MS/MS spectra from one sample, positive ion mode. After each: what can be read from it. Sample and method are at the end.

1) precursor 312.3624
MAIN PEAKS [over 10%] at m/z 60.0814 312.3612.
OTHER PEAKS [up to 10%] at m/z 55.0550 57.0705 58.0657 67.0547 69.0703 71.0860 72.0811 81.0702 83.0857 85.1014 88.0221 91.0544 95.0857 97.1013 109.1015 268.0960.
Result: The ion is C21H46N+. Observed at 4.6 min.
Candidates for C21H46N [M]+, with the chance of each: trimethyl(octadecyl)azanium, CCCCCCCCCCCCCCCCCC[N+](C)(C)C 33% | other 67%

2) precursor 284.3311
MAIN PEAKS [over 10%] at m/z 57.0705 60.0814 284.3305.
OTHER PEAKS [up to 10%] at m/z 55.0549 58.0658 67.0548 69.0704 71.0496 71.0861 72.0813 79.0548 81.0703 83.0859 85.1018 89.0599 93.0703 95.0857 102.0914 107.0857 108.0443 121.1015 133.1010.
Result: The ion is C19H42N+. Observed at 4.6 min.

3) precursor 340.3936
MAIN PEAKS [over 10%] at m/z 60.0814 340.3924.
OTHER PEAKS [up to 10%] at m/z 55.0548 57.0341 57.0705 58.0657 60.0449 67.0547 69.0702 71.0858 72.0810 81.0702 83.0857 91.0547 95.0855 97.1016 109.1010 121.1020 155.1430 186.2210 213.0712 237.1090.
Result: The ion is C23H50N+. Observed at 5.0 min.
Candidates for C23H50N [M]+, with the chance of each: Eicosyltrimethylammonium, CCCCCCCCCCCCCCCCCCCC[N+](C)(C)C 30% | CC(C)CCCC(C)CCCC(C)CCCC(C)CC[N+](C)(C)C 4% | other 66%

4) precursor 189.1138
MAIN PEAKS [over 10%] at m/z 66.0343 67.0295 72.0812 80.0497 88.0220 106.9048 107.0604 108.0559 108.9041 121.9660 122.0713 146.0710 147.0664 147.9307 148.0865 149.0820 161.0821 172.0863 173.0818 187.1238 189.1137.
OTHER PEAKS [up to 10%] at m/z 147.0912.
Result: Ion formula probably C10H13N4+. Observed at 5.0 min.

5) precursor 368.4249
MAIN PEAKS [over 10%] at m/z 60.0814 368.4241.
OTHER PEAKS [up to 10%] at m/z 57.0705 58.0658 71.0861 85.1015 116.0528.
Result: The ion is C25H54N+. Class: Organonitrogen compounds. Observed at 5.2 min.

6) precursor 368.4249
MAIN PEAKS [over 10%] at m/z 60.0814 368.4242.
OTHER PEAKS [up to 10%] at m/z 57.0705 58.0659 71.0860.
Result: The ion is C25H54N+. Class: Organonitrogen compounds. Observed at 5.5 min.

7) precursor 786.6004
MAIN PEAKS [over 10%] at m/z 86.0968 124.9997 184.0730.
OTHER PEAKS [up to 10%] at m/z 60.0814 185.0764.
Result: The ion is C44H85NO8P+. Observed at 5.6 min.

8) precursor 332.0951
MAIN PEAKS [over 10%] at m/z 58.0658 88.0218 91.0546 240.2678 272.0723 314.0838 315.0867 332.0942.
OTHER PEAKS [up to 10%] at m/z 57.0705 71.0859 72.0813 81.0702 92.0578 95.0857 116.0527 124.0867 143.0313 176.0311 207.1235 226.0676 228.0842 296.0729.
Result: The ion is C11H19NNaO9+. Observed at 5.7 min.
Candidates for C11H19NO9 [M+Na]+, with the chance of each: N-acetylneuraminate, CC(=O)NC1C(O)CC(O)(C(=O)O)OC1C(O)C(O)CO 24% | Aceneuramic acid, CC(=O)NC(C(O)CC(=O)C(=O)O)C(O)C(O)C(O)CO 12% | CC(=O)NC1C(O)CC(O)(C(=O)O)OC(C(O)CO)C1O 6% | CC(=O)NC(O)(CC(=O)C(=O)O)CC(O)C(O)C(O)CO 6% | other 52%

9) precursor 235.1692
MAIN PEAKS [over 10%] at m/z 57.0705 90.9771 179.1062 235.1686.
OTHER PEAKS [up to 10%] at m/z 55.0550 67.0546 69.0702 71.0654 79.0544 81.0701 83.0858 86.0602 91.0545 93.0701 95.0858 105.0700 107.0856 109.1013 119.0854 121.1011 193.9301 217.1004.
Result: Ion C15H23O2+, likely [M+H]+ of C15H22O2; structure open. Observed at 5.7 min.
Candidates for C15H22O2 [M+H]+, with the chance of each: 3,5-Ditert-butyl-4-hydroxybenzaldehyde, CC(C)(C)c1cc(C=O)cc(C(C)(C)C)c1O 30% | 3,5-Di-tert-butylsalicylaldehyde, CC(C)(C)c1cc(C=O)c(O)c(C(C)(C)C)c1 13% | 3,5-Di-tert-butylbenzoic acid, CC(C)(C)c1cc(C(=O)O)cc(C(C)(C)C)c1 5% | other 52%

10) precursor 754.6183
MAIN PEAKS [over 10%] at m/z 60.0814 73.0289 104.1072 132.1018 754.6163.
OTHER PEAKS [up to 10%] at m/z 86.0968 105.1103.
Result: Ion formula probably C44H84NO8+. Observed at 5.7 min.

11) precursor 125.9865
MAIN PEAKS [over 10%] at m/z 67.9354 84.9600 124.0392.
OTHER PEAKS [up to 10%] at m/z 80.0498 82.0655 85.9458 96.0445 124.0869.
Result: Unknown. Observed at 6.5 min.

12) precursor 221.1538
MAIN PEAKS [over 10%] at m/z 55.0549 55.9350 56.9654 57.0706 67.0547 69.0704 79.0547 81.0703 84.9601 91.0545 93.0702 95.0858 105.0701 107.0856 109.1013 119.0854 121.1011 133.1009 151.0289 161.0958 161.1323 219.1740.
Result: The ion is C14H21O2+. Observed at 6.8 min.

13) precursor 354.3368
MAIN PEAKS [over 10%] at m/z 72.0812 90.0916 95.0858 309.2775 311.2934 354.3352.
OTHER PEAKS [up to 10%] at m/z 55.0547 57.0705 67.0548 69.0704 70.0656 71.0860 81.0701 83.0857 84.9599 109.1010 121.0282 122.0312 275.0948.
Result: Ion C22H44NO2+, likely [M+H]+ of C22H43NO2; structure open. Observed at 7.3 min.
Candidates for C22H43NO2 [M+H]+, with the chance of each: 1-(dimethylamino)ethyl (Z)-octadec-9-enoate, CCCCCCCCC=CCCCCCCCC(=O)OC(C)N(C)C 15% | 2-(dimethylamino)ethyl (Z)-octadec-9-enoate, CCCCCCCCC=CCCCCCCCC(=O)OCCN(C)C 7% | other 78%

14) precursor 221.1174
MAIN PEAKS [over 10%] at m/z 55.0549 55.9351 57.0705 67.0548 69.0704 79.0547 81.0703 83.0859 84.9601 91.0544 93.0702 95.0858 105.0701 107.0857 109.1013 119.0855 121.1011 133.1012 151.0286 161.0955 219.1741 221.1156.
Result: The ion is C13H17O3+. Observed at 7.4 min.

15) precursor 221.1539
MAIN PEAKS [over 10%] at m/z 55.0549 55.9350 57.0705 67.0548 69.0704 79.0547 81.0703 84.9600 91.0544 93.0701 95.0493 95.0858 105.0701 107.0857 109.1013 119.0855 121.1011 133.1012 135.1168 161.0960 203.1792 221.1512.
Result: The ion is C14H21O2+. Observed at 7.4 min.

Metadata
MS platform: Q Exactive Plus
Run type: standard
Method: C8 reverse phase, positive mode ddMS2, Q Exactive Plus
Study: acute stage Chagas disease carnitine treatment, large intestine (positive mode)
